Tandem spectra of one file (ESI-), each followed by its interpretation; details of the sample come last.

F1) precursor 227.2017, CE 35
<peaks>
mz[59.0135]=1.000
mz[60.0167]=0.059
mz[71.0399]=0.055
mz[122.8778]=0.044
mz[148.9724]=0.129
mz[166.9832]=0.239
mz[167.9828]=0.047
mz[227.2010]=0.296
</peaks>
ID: Ion C14H27O2-, likely [M-H]- of C14H28O2; structure open. RT = 1077 s.
Possible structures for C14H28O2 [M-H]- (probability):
11% Dodecyl acetate, CCCCCCCCCCCCOC(C)=O
10% Myristic acid, CCCCCCCCCCCCCC(=O)O
79% other

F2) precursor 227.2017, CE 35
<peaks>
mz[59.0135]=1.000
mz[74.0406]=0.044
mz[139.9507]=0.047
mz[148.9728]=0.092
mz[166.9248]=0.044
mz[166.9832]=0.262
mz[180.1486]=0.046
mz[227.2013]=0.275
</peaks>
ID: Ion C14H27O2-, likely [M-H]- of C14H28O2; structure open. RT = 1087 s.
Possible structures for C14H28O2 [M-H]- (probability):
11% Dodecyl acetate, CCCCCCCCCCCCOC(C)=O
10% Myristic acid, CCCCCCCCCCCCCC(=O)O
79% other

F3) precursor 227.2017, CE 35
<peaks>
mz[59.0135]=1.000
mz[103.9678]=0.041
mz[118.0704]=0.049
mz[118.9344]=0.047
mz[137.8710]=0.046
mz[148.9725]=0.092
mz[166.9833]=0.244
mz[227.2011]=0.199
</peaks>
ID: Ion C14H27O2-, likely [M-H]- of C14H28O2; structure open. Likely class: Fatty Acyls. RT = 1114 s.
Possible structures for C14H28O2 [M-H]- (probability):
11% Dodecyl acetate, CCCCCCCCCCCCOC(C)=O
10% Myristic acid, CCCCCCCCCCCCCC(=O)O
79% other

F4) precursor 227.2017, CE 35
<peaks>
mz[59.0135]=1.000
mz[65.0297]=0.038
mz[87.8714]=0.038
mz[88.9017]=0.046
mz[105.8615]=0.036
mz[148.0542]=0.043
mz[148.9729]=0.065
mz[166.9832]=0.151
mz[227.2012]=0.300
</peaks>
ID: Ion C14H27O2-, likely [M-H]- of C14H28O2; structure open. Likely class: Fatty Acyls. RT = 1120 s.
Possible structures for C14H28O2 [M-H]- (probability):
11% Dodecyl acetate, CCCCCCCCCCCCOC(C)=O
10% Myristic acid, CCCCCCCCCCCCCC(=O)O
79% other

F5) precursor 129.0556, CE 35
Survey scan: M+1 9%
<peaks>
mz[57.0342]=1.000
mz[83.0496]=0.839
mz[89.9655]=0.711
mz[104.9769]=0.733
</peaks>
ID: Composition C6H9O3-; not identified further. RT = 1084 s

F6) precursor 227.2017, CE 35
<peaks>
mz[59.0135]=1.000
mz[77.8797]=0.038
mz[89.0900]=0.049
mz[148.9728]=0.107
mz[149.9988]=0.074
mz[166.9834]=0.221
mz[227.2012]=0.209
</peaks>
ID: Ion C14H27O2-, likely [M-H]- of C14H28O2; structure open. Likely class: Fatty Acyls. RT = 1104 s.
Possible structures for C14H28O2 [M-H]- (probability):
11% Dodecyl acetate, CCCCCCCCCCCCOC(C)=O
10% Myristic acid, CCCCCCCCCCCCCC(=O)O
79% other

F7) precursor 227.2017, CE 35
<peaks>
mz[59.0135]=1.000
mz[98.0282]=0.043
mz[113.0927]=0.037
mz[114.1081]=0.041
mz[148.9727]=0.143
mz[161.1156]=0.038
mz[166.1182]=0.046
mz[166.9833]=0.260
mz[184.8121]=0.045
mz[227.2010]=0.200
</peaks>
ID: Ion C14H27O2-, likely [M-H]- of C14H28O2; structure open. Likely class: Fatty Acyls. RT = 1093 s.
Possible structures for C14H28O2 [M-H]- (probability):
11% Dodecyl acetate, CCCCCCCCCCCCOC(C)=O
10% Myristic acid, CCCCCCCCCCCCCC(=O)O
79% other

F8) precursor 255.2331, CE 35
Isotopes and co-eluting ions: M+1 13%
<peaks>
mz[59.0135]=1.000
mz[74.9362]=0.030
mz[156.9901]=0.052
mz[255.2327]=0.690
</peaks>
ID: Composition C16H31O2-; not identified further. RT = 1119 s.
Possible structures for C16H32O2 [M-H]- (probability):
8% tetradecan-2-yl acetate, CCCCCCCCCCCCC(C)OC(C)=O
7% Tetradecyl acetate, CCCCCCCCCCCCCCOC(C)=O
5% tetradecan-7-yl acetate, CCCCCCCC(CCCCCC)OC(C)=O
4% tetradecan-6-yl acetate, CCCCCCCCC(CCCCC)OC(C)=O
76% other

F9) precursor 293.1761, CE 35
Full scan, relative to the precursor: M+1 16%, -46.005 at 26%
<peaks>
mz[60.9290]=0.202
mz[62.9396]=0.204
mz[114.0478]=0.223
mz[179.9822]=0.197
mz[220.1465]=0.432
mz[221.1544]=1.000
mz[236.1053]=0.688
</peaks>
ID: Composition C17H25O4-; not identified further. RT = 1091 s

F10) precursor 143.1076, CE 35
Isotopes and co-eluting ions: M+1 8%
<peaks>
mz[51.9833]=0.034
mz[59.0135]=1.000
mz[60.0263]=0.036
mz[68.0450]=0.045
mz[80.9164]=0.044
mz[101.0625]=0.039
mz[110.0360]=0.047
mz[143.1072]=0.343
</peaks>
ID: Ion C8H15O2-, likely [M-H]- of C8H16O2; structure open. RT = 1074 s.
Possible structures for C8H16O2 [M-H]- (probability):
25% Hexyl acetate, CCCCCCOC(C)=O
75% other

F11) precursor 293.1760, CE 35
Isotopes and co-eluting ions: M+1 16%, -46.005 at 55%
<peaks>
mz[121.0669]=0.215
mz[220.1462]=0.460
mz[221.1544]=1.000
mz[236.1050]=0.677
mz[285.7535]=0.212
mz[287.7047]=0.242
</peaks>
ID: Composition C17H25O4-; not identified further. RT = 1097 s

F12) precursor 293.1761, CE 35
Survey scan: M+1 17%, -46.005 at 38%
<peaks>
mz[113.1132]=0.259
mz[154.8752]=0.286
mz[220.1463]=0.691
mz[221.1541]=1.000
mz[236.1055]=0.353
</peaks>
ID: Composition C17H25O4-; not identified further. Likely class: Prenol lipids. RT = 1102 s

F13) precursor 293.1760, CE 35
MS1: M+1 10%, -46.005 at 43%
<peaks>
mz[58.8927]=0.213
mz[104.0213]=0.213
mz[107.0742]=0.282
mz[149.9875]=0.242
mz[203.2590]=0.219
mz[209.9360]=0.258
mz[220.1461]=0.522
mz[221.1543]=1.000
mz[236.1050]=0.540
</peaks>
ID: Composition C17H25O4-; not identified further. RT = 1113 s

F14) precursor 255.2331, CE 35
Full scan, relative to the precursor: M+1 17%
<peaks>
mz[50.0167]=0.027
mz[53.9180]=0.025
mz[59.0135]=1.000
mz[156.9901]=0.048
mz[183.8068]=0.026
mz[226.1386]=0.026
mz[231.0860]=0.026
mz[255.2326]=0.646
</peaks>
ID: Composition C16H31O2-; not identified further. RT = 1062 s.
Possible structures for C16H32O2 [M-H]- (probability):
15% Tetradecyl acetate, CCCCCCCCCCCCCCOC(C)=O
4% tetradecan-2-yl acetate, CCCCCCCCCCCCC(C)OC(C)=O
3% tetradecan-6-yl acetate, CCCCCCCCC(CCCCC)OC(C)=O
3% tetradecan-7-yl acetate, CCCCCCCC(CCCCCC)OC(C)=O
75% other

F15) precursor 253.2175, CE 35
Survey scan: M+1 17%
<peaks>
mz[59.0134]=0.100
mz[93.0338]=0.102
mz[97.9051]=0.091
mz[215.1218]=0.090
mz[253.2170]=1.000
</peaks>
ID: Composition C16H29O2-; not identified further. RT = 1098 s

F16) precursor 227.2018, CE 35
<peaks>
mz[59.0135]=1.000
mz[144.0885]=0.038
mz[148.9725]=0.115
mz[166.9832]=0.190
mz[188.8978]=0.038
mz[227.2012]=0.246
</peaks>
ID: Ion C14H27O2-, likely [M-H]- of C14H28O2; structure open. Likely class: Fatty Acyls. RT = 1109 s.
Possible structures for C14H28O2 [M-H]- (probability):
11% Dodecyl acetate, CCCCCCCCCCCCOC(C)=O
10% Myristic acid, CCCCCCCCCCCCCC(=O)O
79% other

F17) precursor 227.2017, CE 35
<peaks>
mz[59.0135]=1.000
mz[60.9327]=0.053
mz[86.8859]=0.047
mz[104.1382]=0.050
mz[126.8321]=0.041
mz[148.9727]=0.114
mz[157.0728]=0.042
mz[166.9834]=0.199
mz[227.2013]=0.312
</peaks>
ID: Ion C14H27O2-, likely [M-H]- of C14H28O2; structure open. Likely class: Fatty Acyls. RT = 1072 s.
Possible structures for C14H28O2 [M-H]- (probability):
11% Dodecyl acetate, CCCCCCCCCCCCOC(C)=O
10% Myristic acid, CCCCCCCCCCCCCC(=O)O
79% other

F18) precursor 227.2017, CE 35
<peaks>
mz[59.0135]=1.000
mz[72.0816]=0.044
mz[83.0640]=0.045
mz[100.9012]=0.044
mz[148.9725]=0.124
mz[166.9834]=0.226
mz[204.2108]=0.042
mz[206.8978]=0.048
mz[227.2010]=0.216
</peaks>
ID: Ion C14H27O2-, likely [M-H]- of C14H28O2; structure open. Likely class: Fatty Acyls. RT = 1082 s.
Possible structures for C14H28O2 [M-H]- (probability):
11% Dodecyl acetate, CCCCCCCCCCCCOC(C)=O
10% Myristic acid, CCCCCCCCCCCCCC(=O)O
79% other

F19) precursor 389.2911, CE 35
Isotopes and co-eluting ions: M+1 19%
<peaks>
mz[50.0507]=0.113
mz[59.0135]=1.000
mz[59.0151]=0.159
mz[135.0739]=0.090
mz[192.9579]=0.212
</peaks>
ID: Composition C21H41O6-; not identified further. RT = 1075 s

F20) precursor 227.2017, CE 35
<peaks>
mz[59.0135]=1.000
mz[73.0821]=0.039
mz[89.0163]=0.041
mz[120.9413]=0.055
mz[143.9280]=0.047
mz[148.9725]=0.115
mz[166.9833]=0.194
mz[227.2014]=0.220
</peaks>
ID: Ion C14H27O2-, likely [M-H]- of C14H28O2; structure open. Likely class: Fatty Acyls. RT = 1098 s.
Possible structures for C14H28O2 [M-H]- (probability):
11% Dodecyl acetate, CCCCCCCCCCCCOC(C)=O
10% Myristic acid, CCCCCCCCCCCCCC(=O)O
79% other

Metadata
Species: Vibrio cholerae
Acquired on: Thermo Fusion Orbitrap
Method: hilic neg
Material: bacterial cells
Strain: N16961 background
Sample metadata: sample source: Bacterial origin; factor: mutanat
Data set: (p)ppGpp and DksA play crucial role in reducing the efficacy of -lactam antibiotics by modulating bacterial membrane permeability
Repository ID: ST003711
